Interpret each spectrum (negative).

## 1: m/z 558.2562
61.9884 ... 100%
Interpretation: Precursor ion composition C26H40NO12-; no structure assigned. Energy setting: 27.5.

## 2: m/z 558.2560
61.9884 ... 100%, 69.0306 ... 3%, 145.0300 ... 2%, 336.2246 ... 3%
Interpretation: No confident match or formula. Energy setting: 27.5.

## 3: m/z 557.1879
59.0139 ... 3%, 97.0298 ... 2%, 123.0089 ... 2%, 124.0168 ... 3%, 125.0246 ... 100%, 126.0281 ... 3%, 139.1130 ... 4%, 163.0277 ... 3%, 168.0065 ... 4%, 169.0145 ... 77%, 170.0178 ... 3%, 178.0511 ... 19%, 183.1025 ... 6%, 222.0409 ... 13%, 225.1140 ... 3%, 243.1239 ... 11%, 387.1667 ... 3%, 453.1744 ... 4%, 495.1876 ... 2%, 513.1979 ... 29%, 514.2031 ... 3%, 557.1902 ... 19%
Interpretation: C25H33O14-; most likely C25H34O14 as [M-H]-. No structure assigned. Energy setting: 27.5.
Peak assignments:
125.0246: C6H5O3-
139.1130: C9H15O-
169.0145: C7H5O5-
183.1025: C10H15O3-
243.1239: C12H19O5-
513.1979: C24H33O12- loss of CO2
557.1902: C25H33O14- (precursor)

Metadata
Species named by the depositors: Persicaria chinensis
Instrument: Q Exactive
Study: Reference metabolome of Persicaria chinensis, several tissues, redundant spectra removed
